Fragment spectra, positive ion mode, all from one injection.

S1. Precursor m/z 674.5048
# Dominant (>60%)
59.0496 [C3H7O+]
# Major (25-60%)
117.0913 [C6H13O2+]
# Minor (5-25%)
57.0340 [C3H5O+],89.0598 [C4H9O2+ (*COC(C)CO)],115.0756 [C6H11O2+],175.1333 [C9H19O3+]
# Trace (<5%)
60.0530,69.0703 [C5H9+],93.0703,99.0806,118.0948,133.0862,189.1129,227.1280,233.1748,526.1793,565.6149,584.7607
What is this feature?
[M+NH4]+ of C33H68O12: PPG (11), CC(O)COC(C)COC(C)COC(C)COC(C)COC(C)COC(C)COC(C)COC(C)COC(C)COC(C)CO. Eluted at 284 s.
Chance of each structure for C33H68O12 [M+NH4]+: 0.91 PPG (11), CC(O)COC(C)COC(C)COC(C)COC(C)COC(C)COC(C)COC(C)COC(C)COC(C)COC(C)CO | 0.09 other

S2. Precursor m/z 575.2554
# Dominant (>60%)
250.1027 [C17H13FN+],440.2233
# Major (25-60%)
292.1497 [C20H19FN+],441.2267,466.2027
# Minor (5-25%)
108.0445 [C6H6NO+],136.0398,238.1025 [C16H13FN+],251.1061,276.1184 [C19H15FN+],293.1532,294.1655 [C20H21FN+],362.1548,380.1660,422.2123,467.2059
# Trace (<5%)
277.1222,318.1652 [C22H21FN+]
Annotation?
Level 3: C33H35FN2O6 | [M+H]+ | para-Hydroxyatorvastatin or isomer | CC(C)c1c(C(=O)Nc2ccc(O)cc2)c(-c2ccccc2)c(-c2ccc(F)cc2)n1CCC(O)CC(O)CC(=O)O The spectrum does not separate it from ortho-Hydroxyatorvastatin (CC(C)c1c(C(=O)Nc2ccccc2O)c(-c2ccccc2)c(-c2ccc(F)cc2)n1CCC(O)CC(O)CC(=O)O). Eluted at 283 s.

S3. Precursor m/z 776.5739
# Dominant (>60%)
89.0598 [C4H9O2+]
# Major (25-60%)
57.0704 [C4H9+],71.0858 [C5H11+],85.1013 [C6H13+],133.0862 [C6H13O3+]
# Minor (5-25%)
69.0702 [C5H9+],73.0651 [C4H9O+],87.0441 [C4H7O2+],91.8890,97.1012 [C7H13+],117.0911 [C6H13O2+],177.1128 [C8H17O4+]
# Trace (<5%)
55.0547,99.1168 [C7H15+],111.1170,131.0706 [C6H11O3+],134.0894,472.6763
Annotation?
Ion C38H82NO14+, likely [M+NH4]+ of C38H78O14; structure open. Eluted at 334 s.
Chance of each structure for C38H78O14 [M+NH4]+: 0.47 CCCCCCCCCCCCOCCOCCOCCOCCOCCOCCOCCOCCOCCOCCOCCOCCOCCO | 0.53 other

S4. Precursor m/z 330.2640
# Dominant (>60%)
67.0546 [C5H7+],81.0701 [C6H9+],93.0700 [C7H9+],95.0856 [C7H11+],109.1014 [C8H13+],277.2163 [C18H29O2+ (loss of 2 H2O + NH3)]
# Major (25-60%)
69.0702 [C5H9+],83.0856 [C6H11+],107.0855 [C8H11+],119.0858 [C9H11+],121.1013 [C9H13+],135.1171 [C10H15+],139.1121 [C9H15O+],149.0601 [C9H9O2+],155.1067 [C9H15O2+],173.1173 [C9H17O3+],279.2319,295.2271 [C18H31O3+ (loss of H2O + NH3)]
Annotation?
Ion C18H36NO4+, likely [M+NH4]+ of C18H32O4; structure open. Eluted at 290 s.

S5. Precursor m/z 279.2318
# Dominant (>60%)
57.0704 [C4H9+],81.0701 [C6H9+],95.0856 [C7H11+]
# Major (25-60%)
67.0547 [C5H7+],69.0702 [C5H9+],80.9480,83.0857 [C6H11+],93.0700 [C7H9+],97.1012 [C7H13+],109.1014 [C8H13+],127.1121 [C8H15O+],164.9303
# Minor (5-25%)
71.0859 [C5H11+],107.0856 [C8H11+],135.1173 [C10H15+],147.1172 [C11H15+],149.0237,279.2319 [precursor]
Which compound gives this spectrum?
The ion is C18H31O2+. Likely class: Fatty Acyls. Eluted at 308 s.

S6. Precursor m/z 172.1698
# Dominant (>60%)
172.1698 [precursor]
# Major (25-60%)
100.1122 [C6H14N+ (loss of C4H8O)]
# Minor (5-25%)
57.0704 [C4H9+],72.0446 [C3H6NO+],88.0758 [C4H10NO+ (loss of C6H12)],89.0711,102.0914 [C5H12NO+ (loss of C5H10)],109.1013 [C8H13+ (loss of C2H9NO)],122.0194,128.1436 [C8H18N+ (loss of C2H4O)],132.0040,148.9772,150.0145
# Trace (<5%)
67.0546 [C5H7+],74.0603 [C3H8NO+ (loss of C7H14)],83.0856 [C6H11+ (loss of C4H11NO)],101.1156,142.1467
Annotation?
Ion C10H22NO+, likely [M+H]+ of C10H21NO; structure open. Eluted at 267 s.
Chance of each structure for C10H21NO [M+H]+: 0.08 N,N-Dimethyloctanamide, CCCCCCCC(=O)N(C)C | 0.05 N-pentylpentanamide, CCCCCNC(=O)CCCC | 0.05 Decanamide, CCCCCCCCCC(N)=O | 0.82 other

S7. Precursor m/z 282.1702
# Dominant (>60%)
57.0704 [C4H9+],163.0755 [C10H11O2+]
# Minor (5-25%)
69.0703 [C5H9+],85.0649 [C5H9O+],135.0808 [C9H11O+],164.0790
# Trace (<5%)
55.0548,58.0738,60.0449,71.0858,81.0700,83.0857,89.0599,90.9767,97.1013,109.1014,113.0603,133.0865
Identity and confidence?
Ion C15H24NO4+, likely [M+NH4]+ of C15H20O4; structure open. Eluted at 313 s.

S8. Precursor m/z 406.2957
# Dominant (>60%)
325.2528 [C23H33O+ (loss of CH7NO3)],371.2584 [C24H35O3+ (loss of H2O + NH3)]
# Major (25-60%)
147.1171 [C11H15+],372.2617
# Minor (5-25%)
145.1015 [C11H13+],199.1487 [C15H19+],307.2417 [C23H31+ (loss of CH9NO4)],326.2562,335.2375 [C24H31O+ (loss of H9NO3)],353.2477 [C24H33O2+ (loss of 2 H2O + NH3)],354.2513,373.2726,389.2686 [C24H37O4+ (loss of NH3)],390.2722
# Trace (<5%)
165.1276 [C11H17O+],213.1640 [C16H21+],229.1591 [C16H21O+],355.2632
Annotation?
Ion C24H40NO4+, likely [M+NH4]+ of C24H36O4; structure open. Eluted at 286 s.
Chance of each structure for C24H36O4 [M+NH4]+: 0.45 3,12-Diketocholanic acid, CC(CCC(=O)O)C1CCC2C3CCC4CC(=O)CCC4(C)C3CC(=O)C12C | 0.07 3,7-Diketocholanic acid, CC(CCC(=O)O)C1CCC2C3C(=O)CC4CC(=O)CCC4(C)C3CCC12C | 0.48 other

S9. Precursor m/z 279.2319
# Dominant (>60%)
57.0704 [C4H9+],67.0546 [C5H7+],81.0701 [C6H9+],95.0856 [C7H11+],109.1013 [C8H13+]
# Major (25-60%)
107.0857 [C8H11+],121.1014 [C9H13+],127.1121 [C8H15O+],135.1172 [C10H15+],279.2319 [precursor]
# Minor (5-25%)
69.0703 [C5H9+],83.0857 [C6H11+],93.0700 [C7H9+],123.1171 [C9H15+],133.1012 [C10H13+],149.1327 [C11H17+],163.1120 [C11H15O+],261.2215 [C18H29O+ (loss of H2O)]
Which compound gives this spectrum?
The ion is C18H31O2+. Eluted at 271 s.

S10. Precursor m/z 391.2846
# Dominant (>60%)
309.2578 [C23H33+ (loss of CH6O4)]
# Major (25-60%)
145.1015 [C11H13+],149.0236,310.2612,355.2634 [C24H35O2+ (loss of 2 H2O)]
# Minor (5-25%)
95.0856 [C7H11+],109.1014 [C8H13+],146.1049,147.1171 [C11H15+],149.1327 [C11H17+],159.1169 [C12H15+],199.1487 [C15H19+],201.1644 [C15H21+],213.1641 [C16H21+],215.1796 [C16H23+],337.2528 [C24H33O+ (loss of 3 H2O)],356.2667,373.2739 [C24H37O3+ (loss of H2O)]
Which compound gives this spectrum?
Level 2: 12-Ketolithocholic acid | C24H38O4 | [M+H]+ | CC(CCC(=O)O)C1CCC2C3CCC4CC(O)CCC4(C)C3CC(=O)C12C A positional isomer or stereoisomer could give the same spectrum. Eluted at 280 s.

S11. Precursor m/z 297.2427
# Dominant (>60%)
67.0546 [C5H7+],81.0701 [C6H9+],95.0856 [C7H11+]
# Major (25-60%)
57.0704 [C4H9+],69.0703 [C5H9+],71.0859 [C5H11+],83.0857 [C6H11+],93.0700 [C7H9+],99.0805 [C6H11O+],101.0600 [C5H9O2+],107.0856 [C8H11+],109.1013 [C8H13+],121.1014 [C9H13+],123.1170 [C9H15+],135.1171 [C10H15+],149.0600,261.2214 [C18H29O+ (loss of 2 H2O)],279.2323 [C18H31O2+ (loss of H2O)]
What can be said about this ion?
The ion is C18H33O3+. Eluted at 286 s.

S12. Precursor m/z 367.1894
# Dominant (>60%)
180.9900 [C4H6O6P+]
# Minor (5-25%)
152.9950 [C3H6O5P+],162.9792 [C4H4O5P+],237.0523 [C8H14O6P+],255.0631 [C8H16O7P+]
# Trace (<5%)
57.0704,89.0598,90.9768,134.9844,149.0602,181.9937,199.0008
Best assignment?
Ion C16H32O7P+, likely [M+H]+ of C16H31O7P; structure open. Eluted at 286 s.
Chance of each structure for C16H31O7P [M+H]+: 0.07 CCCCOC(=O)CC(C(=O)O)P(=O)(OCCCC)OCCCC (in silico) | 0.05 CCCCOC(=O)CC(C(=O)OCCCC)P(=O)(OCC)OCC (in silico) | 0.88 other

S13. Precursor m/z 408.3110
# Dominant (>60%)
309.2578 [C23H33+ (loss of CH9NO4)],355.2633 [C24H35O2+ (loss of 2 H2O + NH3)],373.2739 [C24H37O3+ (loss of H2O + NH3)]
# Major (25-60%)
145.1015 [C11H13+],310.2610,337.2526 [C24H33O+ (loss of H9NO3)],356.2667
# Minor (5-25%)
95.0856 [C7H11+],109.1013 [C8H13+],149.1328 [C11H17+],201.1641 [C15H21+],215.1794 [C16H23+],245.1533,319.2425,338.2556,374.2775,391.2843 [C24H39O4+ (loss of NH3)],392.2888
Annotation?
Formula C24H38O4, ion [M+NH4]+. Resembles 12-Ketolithocholic acid (CC(CCC(=O)O)C1CCC2C3CCC4CC(O)CCC4(C)C3CC(=O)C12C) but not peak for peak; possibly an isomer. Eluted at 282 s.

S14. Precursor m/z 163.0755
# Dominant (>60%)
135.0808 [C9H11O+ (loss of CO)],163.0754 [precursor]
# Major (25-60%)
105.0337 [C7H5O+ (loss of C3H6O)]
# Minor (5-25%)
83.0606,100.0243,105.0700 [C8H9+ (loss of C2H2O2)],113.9639,136.0842
# Trace (<5%)
57.0703,62.9822,79.0545 [C6H7+ (loss of C4H4O2)],91.8881,106.0370,106.0737,120.0574,124.0874,139.9825,140.0302
What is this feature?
The ion is C10H11O2+. Eluted at 313 s.

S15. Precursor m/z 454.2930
# Dominant (>60%)
313.2739 [C19H37O3+]
# Major (25-60%)
62.0605 [C2H8NO+]
# Minor (5-25%)
57.0705 [C4H9+],71.0860 [C5H11+],83.0859 [C6H11+],85.1014 [C6H13+],89.0600 [C4H9O2+],95.0858 [C7H11+],109.1015 [C8H13+],133.0866 [C6H13O3+],155.0107 [C3H8O5P+],282.2798 [C18H36NO+],314.2776,318.2110
# Trace (<5%)
59.0496,69.9338,84.0423,425.8847
Best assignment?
Level 3: LPE 16:0 | C21H44NO7P | [M+H]+. Branching and the place of the chain on the backbone are not determined. Eluted at 314 s.

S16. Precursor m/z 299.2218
# Dominant (>60%)
281.2112 [C17H29O3+ (loss of H2O)]
# Major (25-60%)
263.2008 [C17H27O2+ (loss of 2 H2O)]
# Minor (5-25%)
55.0548 [C4H7+],57.0704 [C4H9+],67.0547 [C5H7+],71.0860 [C5H11+],81.0702 [C6H9+],89.0599,95.0492 [C6H7O+],95.0857 [C7H11+],97.1014 [C7H13+],99.0807 [C6H11O+],109.1016 [C8H13+],151.1118 [C10H15O+],164.9210,164.9306,186.9128,282.2151
Best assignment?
Ion C17H31O4+, likely [M+H]+ of C17H30O4; structure open. Eluted at 293 s.

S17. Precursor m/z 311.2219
# Dominant (>60%)
137.0965 [C9H13O+],155.1069 [C9H15O2+],293.2113 [C18H29O3+ (loss of H2O)]
# Major (25-60%)
95.0856 [C7H11+],109.1014 [C8H13+],119.0858 [C9H11+],151.1120 [C10H15O+],227.0706,275.2010 [C18H27O2+ (loss of 2 H2O)]
# Minor (5-25%)
67.0546 [C5H7+],71.0859 [C5H11+],81.0701 [C6H9+],93.0700 [C7H9+],112.0759,123.0807 [C8H11O+],133.1017 [C10H13+],141.0915 [C8H13O2+],294.2151
What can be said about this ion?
The ion is C18H31O4+. Eluted at 298 s.

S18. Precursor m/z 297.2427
# Dominant (>60%)
57.0704 [C4H9+],69.0703 [C5H9+],81.0701 [C6H9+],83.0857 [C6H11+],95.0856 [C7H11+],97.1013 [C7H13+],109.1014 [C8H13+],279.2320 [C18H31O2+ (loss of H2O)]
# Major (25-60%)
55.0548 [C4H7+],67.0546 [C5H7+],71.0859 [C5H11+],93.0700 [C7H9+],107.0857 [C8H11+],121.1014 [C9H13+],123.1170 [C9H15+],127.1122 [C8H15O+],135.1173 [C10H15+],141.1278 [C9H17O+]
What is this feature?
The ion is C18H33O3+. Eluted at 308 s.

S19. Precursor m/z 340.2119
# Dominant (>60%)
259.1695 [C17H23O2+ (loss of CH7NO3)]
# Major (25-60%)
221.1176 [C13H17O3+],260.1729,287.1649 [C18H23O3+ (loss of 2 H2O + NH3)],305.1745 [C18H25O4+ (loss of H2O + NH3)],323.1859 [C18H27O5+ (loss of NH3)]
# Minor (5-25%)
57.0704 [C4H9+],71.0859 [C5H11+],85.0649 [C5H9O+],90.9767,93.0700 [C7H9+],95.0856 [C7H11+],107.0857 [C8H11+],139.0756 [C8H11O2+],153.0912 [C9H13O2+],167.1068 [C10H15O2+],207.1022 [C12H15O3+],288.1684
Which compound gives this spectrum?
Ion C18H30NO5+, likely [M+NH4]+ of C18H26O5; structure open. Eluted at 292 s.

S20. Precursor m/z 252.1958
# Dominant (>60%)
252.1959 [precursor]
# Major (25-60%)
150.1280 [C10H16N+],206.1907 [C14H24N+ (loss of CH2O2)]
# Minor (5-25%)
57.0704 [C4H9+],69.0702 [C5H9+],91.8890,94.0651 [C6H8N+],95.0856 [C7H11+],123.0417,136.1124 [C9H14N+],164.1434 [C11H18N+ (loss of C4H8O2)],182.1180 [C10H16NO2+ (loss of C5H10)]
# Trace (<5%)
80.9482,83.0857 [C6H11+],85.1015 [C6H13+],137.0575,151.1309,196.1336 [C11H18NO2+ (loss of C4H8)]
Identity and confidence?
The ion is C15H26NO2+. Eluted at 335 s.

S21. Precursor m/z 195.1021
# Dominant (>60%)
95.0492 [C6H7O+],167.0705 [C9H11O3+ (loss of C2H4)]
# Major (25-60%)
89.0598,113.9639,149.0599 [C9H9O2+ (loss of C2H6O)]
# Minor (5-25%)
81.0702 [C6H9+],83.9300,93.0700 [C7H9+],107.0857 [C8H11+ (loss of C3H4O3)],123.0808 [C8H11O+ (loss of C3H4O2)],125.9645,126.9723,131.9512,131.9748,135.0445 [C8H7O2+ (loss of C3H8O)],149.9619,168.0738,172.9778
Best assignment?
Ion C11H15O3+, likely [M+H]+ of C11H14O3; structure open. Eluted at 292 s.
Chance of each structure for C11H14O3 [M+H]+: 0.46 Ethyl 4-ethoxybenzoate, CCOC(=O)c1ccc(OCC)cc1 | 0.54 other

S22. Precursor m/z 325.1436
# Dominant (>60%)
179.0859 [C14H11+]
# Major (25-60%)
205.0651 [C15H9O+],207.1171 [C16H15+]
# Minor (5-25%)
69.0702 [C5H9+],71.0859 [C5H11+],83.0857 [C6H11+],95.0857 [C7H11+],107.0858 [C8H11+],123.0418,143.1069 [C8H15O2+],149.0600 [C9H9O2+],156.9898,165.0698 [C13H9+],180.0891,223.0757 [C15H11O2+],233.0601,251.0701 [C16H11O3+ (loss of C4H10O)],251.1071 [C17H15O2+ (loss of C3H6O2)]
Annotation?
Ion C20H21O4+, likely [M+H]+ of C20H20O4; structure open. Eluted at 327 s.
Chance of each structure for C20H20O4 [M+H]+: 0.07 ethyl 9-(2-ethoxy-2-oxoethyl)fluorene-9-carboxylate, CCOC(=O)CC1(C(=O)OCC)c2ccccc2-c2ccccc21 | 0.06 CCOC(=O)C1(C(=O)OCC)Cc2ccccc2-c2ccccc21 (in silico) | 0.87 other

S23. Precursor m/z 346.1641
# Dominant (>60%)
149.0600 [C9H9O2+]
# Minor (5-25%)
64.9778,80.9481,81.0701 [C6H9+],83.0857 [C6H11+],90.9767,91.8889,97.0648 [C6H9O+],97.1014 [C7H13+],105.0335 [C7H5O+],109.1014 [C8H13+],111.0806 [C7H11O+],113.0594 [C6H9O2+],123.0807 [C8H11O+],137.0963 [C9H13O+],150.0636,163.0753 [C10H11O2+],193.8484
Which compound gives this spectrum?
Ion C19H24NO5+, likely [M+NH4]+ of C19H20O5; structure open. Eluted at 306 s.
Chance of each structure for C19H20O5 [M+NH4]+: 0.16 3-(2-benzoyloxyethoxy)propyl benzoate, O=C(OCCCOCCOC(=O)c1ccccc1)c1ccccc1 | 0.08 2-(2-benzoyloxypropoxy)ethyl benzoate, CC(COCCOC(=O)c1ccccc1)OC(=O)c1ccccc1 | 0.76 other

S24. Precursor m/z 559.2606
# Dominant (>60%)
440.2235
# Major (25-60%)
250.1028 [C17H13FN+],292.1497 [C20H19FN+],441.2268
# Minor (5-25%)
251.1062,276.1184 [C19H15FN+],293.1530,294.1655 [C20H21FN+],362.1554,380.1659,422.2126,466.2024
# Trace (<5%)
238.1031,249.0951,277.1219,318.1657 [C22H21FN+],423.2159,442.2300
Identity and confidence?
Ion C33H36FN2O5+, likely [M+H]+ of C33H35FN2O5; structure open. Likely class: Pyrroles. Eluted at 290 s.

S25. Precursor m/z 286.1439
# Dominant (>60%)
201.0552 [C12H9O3+ (loss of C5H11N)]
# Major (25-60%)
286.1439 [precursor]
# Minor (5-25%)
69.0702,95.0856,112.0758 [C6H10NO+],135.0443 [C8H7O2+],202.0585,267.1949
# Trace (<5%)
71.0859,81.0700,86.0964 [C5H12N+],109.1013,111.0805,115.0545 [C9H7+],133.1016,136.0477,143.0495 [C10H7O+],171.0443 [C11H7O2+]
What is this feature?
[M+H]+ of C17H19NO3. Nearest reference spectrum Piperine, O=C(C=CC=Cc1ccc2c(c1)OCO2)N1CCCCC1; the fit is partial, so an isomer is as likely. Eluted at 278 s.

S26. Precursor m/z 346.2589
# Dominant (>60%)
265.2162 [C17H29O2+ (loss of CH7NO3)]
# Major (25-60%)
247.2058 [C17H27O+ (loss of CH9NO4)],293.2112 [C18H29O3+ (loss of 2 H2O + NH3)],311.2219 [C18H31O4+ (loss of H2O + NH3)]
# Minor (5-25%)
67.0546 [C5H7+],69.0702 [C5H9+],80.9480,81.0700 [C6H9+],93.0699 [C7H9+],95.0855 [C7H11+],109.1015 [C8H13+],123.1171 [C9H15+],133.1014 [C10H13+],139.0757 [C8H11O2+],151.1119 [C10H15O+],155.1070 [C9H15O2+],266.2197,275.2007 [C18H27O2+ (loss of H9NO3)]
Identity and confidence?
Ion C18H36NO5+, likely [M+NH4]+ of C18H32O5; structure open. Eluted at 277 s.

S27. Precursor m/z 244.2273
# Dominant (>60%)
151.1485 [C11H19+ (loss of C3H11NO2)],191.1798 [C14H23+ (loss of 2 H2O + NH3)]
# Major (25-60%)
69.0702 [C5H9+],95.0856 [C7H11+],109.1013 [C8H13+],121.1014 [C9H13+],123.1172 [C9H15+],135.1171,149.1325 [C11H17+ (loss of C3H13NO2)],226.1806,227.2007 [C14H27O2+ (loss of NH3)]
# Minor (5-25%)
62.0605,81.0701 [C6H9+],83.0857 [C6H11+],85.0649 [C5H9O+],107.0857 [C8H11+],107.9669,192.1834
Best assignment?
The ion is C14H30NO2+. Eluted at 292 s.

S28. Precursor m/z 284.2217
# Dominant (>60%)
284.2221 [precursor]
# Major (25-60%)
201.0550,256.2271 [C15H30NO2+ (loss of CO)]
# Minor (5-25%)
69.0702 [C5H9+],80.9481,81.0701 [C6H9+],93.0700 [C7H9+],95.0856 [C7H11+],107.0856 [C8H11+],109.1014 [C8H13+],121.1014 [C9H13+],123.0807 [C8H11O+],151.1120 [C10H15O+],238.2165 [C15H28NO+ (loss of CH2O2)],249.1845 [C16H25O2+ (loss of H2O + NH3)],257.2304,266.2115 [C16H28NO2+ (loss of H2O)],267.1955 [C16H27O3+ (loss of NH3)]
What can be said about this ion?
The ion is C16H30NO3+. Eluted at 282 s.

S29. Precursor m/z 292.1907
# Dominant (>60%)
122.0967 [C8H12N+],178.0866 [C10H12NO2+],274.1802 [C17H24NO2+ (loss of H2O)],292.1908 [precursor]
# Major (25-60%)
160.0758 [C10H10NO+],256.1698 [C17H22NO+ (loss of 2 H2O)]
# Minor (5-25%)
71.0858 [C5H11+],89.0598,99.0806 [C6H11O+],132.0812 [C9H10N+],134.0968 [C9H12N+],153.0911 [C9H13O2+],158.0965 [C11H12N+],171.1017 [C9H15O3+],179.0900,183.1384 [C11H19O2+],246.1852 [C16H24NO+ (loss of CH2O2)],275.1840
Identity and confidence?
Ion C17H26NO3+, likely [M+H]+ of C17H25NO3; structure open. Eluted at 306 s.

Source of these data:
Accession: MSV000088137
